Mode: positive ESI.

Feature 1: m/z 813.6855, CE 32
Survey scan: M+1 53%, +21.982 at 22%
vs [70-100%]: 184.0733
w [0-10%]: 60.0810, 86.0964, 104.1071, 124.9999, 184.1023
[M+H]+ of SM 42:2;O2, C47H93N2O6P (rule-based lipid annotation). Retention 16.3 min.
Peak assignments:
m/z 184.0733 C5H15NO4P+
m/z 124.9999 C2H6O4P+
m/z 86.0964 C5H12N+

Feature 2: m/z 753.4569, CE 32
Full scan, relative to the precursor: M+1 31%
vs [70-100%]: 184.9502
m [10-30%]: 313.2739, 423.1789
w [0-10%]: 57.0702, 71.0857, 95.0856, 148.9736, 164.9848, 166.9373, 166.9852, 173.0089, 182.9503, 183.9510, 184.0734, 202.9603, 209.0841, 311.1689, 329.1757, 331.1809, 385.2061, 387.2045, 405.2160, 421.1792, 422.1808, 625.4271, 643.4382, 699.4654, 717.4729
Unassigned. Retention 16.2 min.

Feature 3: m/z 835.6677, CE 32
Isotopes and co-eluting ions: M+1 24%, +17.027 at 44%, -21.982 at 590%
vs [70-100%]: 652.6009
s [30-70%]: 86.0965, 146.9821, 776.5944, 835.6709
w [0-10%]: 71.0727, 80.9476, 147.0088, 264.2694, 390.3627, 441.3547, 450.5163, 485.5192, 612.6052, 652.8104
[M+Na]+ of SM 42:2;O2, C47H93N2O6P. Retention 16.3 min.
Peak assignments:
m/z 835.6709 C47H93N2NaO6P+ precursor
m/z 776.5944 C44H84NNaO6P+
m/z 612.6052 C40H79NNaO+
m/z 146.9821 C2H5NaO4P+
m/z 86.0965 C5H12N+

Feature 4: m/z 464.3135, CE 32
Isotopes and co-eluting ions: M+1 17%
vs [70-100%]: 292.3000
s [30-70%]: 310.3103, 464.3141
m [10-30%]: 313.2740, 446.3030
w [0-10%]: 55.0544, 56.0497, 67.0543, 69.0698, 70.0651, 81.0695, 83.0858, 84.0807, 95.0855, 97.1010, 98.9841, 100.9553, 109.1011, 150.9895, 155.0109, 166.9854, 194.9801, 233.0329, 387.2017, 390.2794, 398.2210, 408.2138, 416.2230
Likely formula C23H46NO6P ([M+H]+, ion C23H47NO6P+). Likely class: Glycerophospholipids. Retention 16.2 min.
Ranked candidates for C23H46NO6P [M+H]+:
13% CCCCCC=CCC=CCCCCCCCCNCCOP(=O)(O)OCC(O)CO (in silico)
87% not listed
Peak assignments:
m/z 464.3141 C23H47NO6P+ precursor
m/z 446.3030 C23H45NO5P+
m/z 313.2740 C19H37O3+
m/z 310.3103 C20H40NO+
m/z 292.3000 C20H38N+
m/z 109.1011 C8H13+
m/z 95.0855 C7H11+
m/z 84.0807 C5H10N+
m/z 83.0858 C6H11+
m/z 81.0695 C6H9+
m/z 69.0698 C5H9+
m/z 67.0543 C5H7+

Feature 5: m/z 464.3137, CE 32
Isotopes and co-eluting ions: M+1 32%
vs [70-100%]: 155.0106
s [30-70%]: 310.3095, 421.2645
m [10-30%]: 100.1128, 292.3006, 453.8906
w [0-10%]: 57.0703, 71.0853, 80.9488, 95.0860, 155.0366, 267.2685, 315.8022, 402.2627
The ion is C23H47NO6P+. Likely class: Glycerophospholipids. Retention 16.3 min.
Peak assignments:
m/z 310.3095 C20H40NO+
m/z 292.3006 C20H38N+
m/z 267.2685 C18H35O+
m/z 155.0106 C3H8O5P+
m/z 100.1128 C6H14N+
m/z 95.0860 C7H11+
m/z 71.0853 C5H11+
m/z 57.0703 C4H9+

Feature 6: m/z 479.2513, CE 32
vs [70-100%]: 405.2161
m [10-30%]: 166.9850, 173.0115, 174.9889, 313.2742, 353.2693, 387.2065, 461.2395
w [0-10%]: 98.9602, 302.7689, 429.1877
Unassigned. Retention 16.2 min.

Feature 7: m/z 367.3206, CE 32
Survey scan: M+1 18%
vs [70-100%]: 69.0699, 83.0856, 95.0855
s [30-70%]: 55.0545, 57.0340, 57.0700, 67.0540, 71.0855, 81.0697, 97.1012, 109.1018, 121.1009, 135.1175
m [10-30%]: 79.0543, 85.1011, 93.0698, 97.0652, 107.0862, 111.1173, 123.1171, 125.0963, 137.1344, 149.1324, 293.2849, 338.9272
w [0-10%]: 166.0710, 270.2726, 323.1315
Unknown. Retention 16.3 min.

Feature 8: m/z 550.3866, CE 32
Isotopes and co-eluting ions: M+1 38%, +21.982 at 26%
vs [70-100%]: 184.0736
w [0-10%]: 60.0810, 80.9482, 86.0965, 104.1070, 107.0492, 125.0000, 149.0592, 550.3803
Fragments are those of a lysophosphatidylcholine. Mass fits LPC 20:1, C28H56NO7P, as [M+H]+. Retention 16.2 min.
Peak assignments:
m/z 184.0736 C5H15NO4P+
m/z 125.0000 C2H6O4P+
m/z 86.0965 C5H12N+

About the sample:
Species: Homo sapiens
MS platform: Thermo Q Exactive HF-X Orbitrap
Study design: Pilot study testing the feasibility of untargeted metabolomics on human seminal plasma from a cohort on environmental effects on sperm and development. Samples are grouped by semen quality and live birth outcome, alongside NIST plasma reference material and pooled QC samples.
Birth outcome: Not-live birth
Material: seminal plasma
Clinical group: normal semen quality
Sample: chromatography: Reversed phase; Acquity UPLC HSS T3 C18 (100 x 2.1mm, 1.8um); seminal quality: NSQ
Project: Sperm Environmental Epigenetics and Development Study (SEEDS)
